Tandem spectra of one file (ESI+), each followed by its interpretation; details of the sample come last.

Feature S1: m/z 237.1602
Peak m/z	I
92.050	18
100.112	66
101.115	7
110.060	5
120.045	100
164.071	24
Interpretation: Peaks explained: 164.071 C9H10NO2+, 120.045 C7H6NO+, 100.112 C6H14N+, 92.050 C6H6N+. Putatively Procaine (C13H20N2O2, [M+H]+): c1cc(C(=O)OCCN(CC)CC)ccc1N No standard was run, so an isomer is possible. Belongs to Benzenoids > Benzene and substituted derivatives. Retention 8.4 min.

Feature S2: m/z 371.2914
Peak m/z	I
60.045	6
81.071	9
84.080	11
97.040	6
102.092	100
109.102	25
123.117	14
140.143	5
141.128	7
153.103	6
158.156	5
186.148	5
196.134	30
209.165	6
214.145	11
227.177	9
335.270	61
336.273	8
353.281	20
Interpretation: Assigned ions: 335.270 C20H35N2O2+, 102.092 C5H12NO+. C20H39N2O4+; most likely C20H38N2O4 as [M+H]+. No structure assigned. Class: Carboxylic acids and derivatives. Estimated probability 0.89. Retention 8.4 min.

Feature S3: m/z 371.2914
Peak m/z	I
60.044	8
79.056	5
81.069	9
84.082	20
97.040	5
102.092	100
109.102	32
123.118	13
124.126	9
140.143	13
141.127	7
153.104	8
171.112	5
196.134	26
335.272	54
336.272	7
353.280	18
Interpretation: C20H39N2O4+; most likely C20H38N2O4 as [M+H]+. No structure assigned. Class: Carboxylic acids and derivatives. Estimated probability 0.88. Retention 8.5 min.

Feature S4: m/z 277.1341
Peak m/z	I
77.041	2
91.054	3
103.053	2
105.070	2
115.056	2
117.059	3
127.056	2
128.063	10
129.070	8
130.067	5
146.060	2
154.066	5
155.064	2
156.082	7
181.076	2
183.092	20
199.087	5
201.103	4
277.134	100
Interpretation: Assigned ions: 199.087 C12H11N2O+, 183.092 C12H11N2+, 156.082 C11H10N+, 129.070 C10H9+. The ion is C18H17N2O+. Estimated probability 0.99. Retention 8.5 min.

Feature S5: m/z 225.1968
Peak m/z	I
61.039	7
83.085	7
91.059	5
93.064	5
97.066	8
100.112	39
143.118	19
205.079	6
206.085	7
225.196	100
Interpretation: Fragments: 143.118 C7H15N2O+, 100.112 C6H14N+, 97.066 C6H9O+. Dicyclohexylurea, O=C(NC1CCCCC1)NC1CCCCC1 or a close isomer (C13H24N2O, [M+H]+). Class: Organic carbonic acids and derivatives. Estimated probability 0.92. Retention 8.5 min.
Possible structures for C13H24N2O [M+H]+ (probability): Dicyclohexylurea, O=C(NC1CCCCC1)NC1CCCCC1 (0.46); other (0.54)

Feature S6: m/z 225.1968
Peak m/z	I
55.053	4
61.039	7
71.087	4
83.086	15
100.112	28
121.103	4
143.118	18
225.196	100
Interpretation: Fragment formulas: 143.118 C7H15N2O+, 100.112 C6H14N+, 83.086 C6H11+. [M+H]+ of Dicyclohexylurea (C13H24N2O); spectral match. O=C(NC1CCCCC1)NC1CCCCC1. Class: Organic carbonic acids and derivatives. Retention 8.5 min.

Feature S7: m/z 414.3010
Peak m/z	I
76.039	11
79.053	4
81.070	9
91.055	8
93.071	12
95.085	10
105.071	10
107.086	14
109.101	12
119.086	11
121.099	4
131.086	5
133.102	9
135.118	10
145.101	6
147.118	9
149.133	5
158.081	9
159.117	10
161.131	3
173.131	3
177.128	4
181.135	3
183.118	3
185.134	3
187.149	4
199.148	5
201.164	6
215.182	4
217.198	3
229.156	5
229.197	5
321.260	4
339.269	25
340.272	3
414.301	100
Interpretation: Fragment formulas: 339.269 C24H35O+, 119.086 C9H11+, 109.101 C8H13+, 107.086 C8H11+, 93.071 C7H9+, 76.039 C2H6NO2+. The ion is C26H40NO3+. Class: Steroids and steroid derivatives. Possibly formed in the source. Estimated probability 1.00. Retention 8.5 min.

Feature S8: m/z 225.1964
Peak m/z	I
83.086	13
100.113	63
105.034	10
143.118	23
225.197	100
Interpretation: Dicyclohexylurea, O=C(NC1CCCCC1)NC1CCCCC1 or a close isomer (C13H24N2O, [M+H]+). Class: Organic carbonic acids and derivatives. Estimated probability 0.96. Retention 8.6 min.
Possible structures for C13H24N2O [M+H]+ (probability): Dicyclohexylurea, O=C(NC1CCCCC1)NC1CCCCC1 (0.49); other (0.51)

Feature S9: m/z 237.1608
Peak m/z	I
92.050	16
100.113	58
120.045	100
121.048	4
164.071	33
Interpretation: The precursor loses C4H11N (diethylamine) to 164.071. Neutral formula C13H20N2O2 ([M+H]+); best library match Procaine, SMILES CCN(CC)CCOC(=O)c1ccc(N)cc1. Compound class: Benzenoids > Benzene and substituted derivatives. Retention 8.6 min.

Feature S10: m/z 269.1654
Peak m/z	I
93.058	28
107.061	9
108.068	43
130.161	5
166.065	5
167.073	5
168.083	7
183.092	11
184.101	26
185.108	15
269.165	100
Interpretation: Fragment formulas: 185.108 C12H13N2+, 183.092 C12H11N2+, 166.065 C12H8N+, 107.061 C6H7N2+. C17H21N2O+; most likely C17H20N2O as [M+H]+. No structure assigned. Class: Benzene and substituted derivatives. Estimated probability 0.99. Retention 8.6 min.

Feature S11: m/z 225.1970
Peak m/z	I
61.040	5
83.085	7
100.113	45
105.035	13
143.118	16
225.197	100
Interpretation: Peaks explained: 143.118 C7H15N2O+, 100.113 C6H14N+. Best structure, with high confidence: Dicyclohexylurea, O=C(NC1CCCCC1)NC1CCCCC1 (C13H24N2O, [M+H]+). Estimated probability 0.97. Retention 8.6 min.
Possible structures for C13H24N2O [M+H]+ (probability): Dicyclohexylurea, O=C(NC1CCCCC1)NC1CCCCC1 (0.97); other (0.03)

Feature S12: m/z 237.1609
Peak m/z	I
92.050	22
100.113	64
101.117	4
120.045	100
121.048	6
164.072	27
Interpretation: The precursor loses C4H11N (diethylamine) to 164.072. C13H20N2O2, seen as [M+H]+. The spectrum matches Procaine, CCN(CC)CCOC(=O)c1ccc(N)cc1 (MSI level 2). (Benzene and substituted derivatives). Retention 8.6 min.

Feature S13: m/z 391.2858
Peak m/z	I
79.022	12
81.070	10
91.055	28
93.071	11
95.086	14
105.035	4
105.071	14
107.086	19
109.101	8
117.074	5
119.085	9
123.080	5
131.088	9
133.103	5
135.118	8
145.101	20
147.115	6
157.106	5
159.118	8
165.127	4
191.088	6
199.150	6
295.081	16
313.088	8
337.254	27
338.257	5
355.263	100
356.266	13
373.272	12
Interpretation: Main product ions: 355.263 C24H35O2+, 337.254 C24H33O+, 91.055 C7H7+. The ion is C24H39O4+. Class: Steroids and steroid derivatives. Estimated probability 1.00. Retention 8.6 min.

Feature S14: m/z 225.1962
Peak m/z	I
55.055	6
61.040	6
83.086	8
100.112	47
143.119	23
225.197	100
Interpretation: Fragment formulas: 143.119 C7H15N2O+, 100.112 C6H14N+, 83.086 C6H11+, 55.055 C4H7+. Best structure, with high confidence: Dicyclohexylurea, O=C(NC1CCCCC1)NC1CCCCC1 (C13H24N2O, [M+H]+). Class: Organic carbonic acids and derivatives. Estimated probability 0.99. Retention 8.6 min.
Possible structures for C13H24N2O [M+H]+ (probability): Dicyclohexylurea, O=C(NC1CCCCC1)NC1CCCCC1 (0.99); other (0.01)

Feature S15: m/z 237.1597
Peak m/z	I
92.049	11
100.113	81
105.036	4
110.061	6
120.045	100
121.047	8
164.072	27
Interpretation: Putatively Procaine (C13H20N2O2, [M+H]+): CCN(CC)CCOC(=O)c1ccc(N)cc1. Compound class: Benzenoids > Benzene and substituted derivatives. Retention 8.7 min.

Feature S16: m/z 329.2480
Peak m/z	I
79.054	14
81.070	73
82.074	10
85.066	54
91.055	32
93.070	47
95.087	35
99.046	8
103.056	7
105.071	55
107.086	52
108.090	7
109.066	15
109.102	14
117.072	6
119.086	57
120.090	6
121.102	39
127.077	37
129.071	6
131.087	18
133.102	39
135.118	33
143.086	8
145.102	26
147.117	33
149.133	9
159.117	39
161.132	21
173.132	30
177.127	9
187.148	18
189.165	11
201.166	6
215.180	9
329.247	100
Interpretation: Peaks explained: 119.086 C9H11+, 81.070 C6H9+. The ion is C22H33O2+. Class: Steroids and steroid derivatives. Estimated probability 1.00. Retention 8.7 min.

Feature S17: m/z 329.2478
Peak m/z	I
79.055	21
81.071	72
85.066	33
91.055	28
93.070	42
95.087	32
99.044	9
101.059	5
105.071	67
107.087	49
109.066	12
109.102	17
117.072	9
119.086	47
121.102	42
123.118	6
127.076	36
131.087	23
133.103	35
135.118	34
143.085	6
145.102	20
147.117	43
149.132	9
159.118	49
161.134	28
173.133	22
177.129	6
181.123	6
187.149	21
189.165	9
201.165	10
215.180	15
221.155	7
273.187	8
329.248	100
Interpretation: Fragments: 159.118 C12H15+, 147.117 C11H15+, 119.086 C9H11+, 107.087 C8H11+, 105.071 C8H9+, 81.071 C6H9+. The ion is C22H33O2+. Class: Steroids and steroid derivatives. Estimated probability 1.00. Retention 8.7 min.

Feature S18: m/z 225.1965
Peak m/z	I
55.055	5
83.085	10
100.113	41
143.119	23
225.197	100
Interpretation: Fragment formulas: 143.119 C7H15N2O+, 100.113 C6H14N+, 83.085 C6H11+, 55.055 C4H7+. Dicyclohexylurea, O=C(NC1CCCCC1)NC1CCCCC1 or a close isomer (C13H24N2O, [M+H]+). Class: Organic carbonic acids and derivatives. Estimated probability 0.96. Retention 8.7 min.
Possible structures for C13H24N2O [M+H]+ (probability): Dicyclohexylurea, O=C(NC1CCCCC1)NC1CCCCC1 (0.49); other (0.51)

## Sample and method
Source: Streptomyces sp. BRA-346
Instrument: ESI-qQTOF Impact II
Treatment: no elicitor (control)
Medium: A1 medium
Dataset: Streptomyces sp. BRA-346 ChemicalElicitation
Accession: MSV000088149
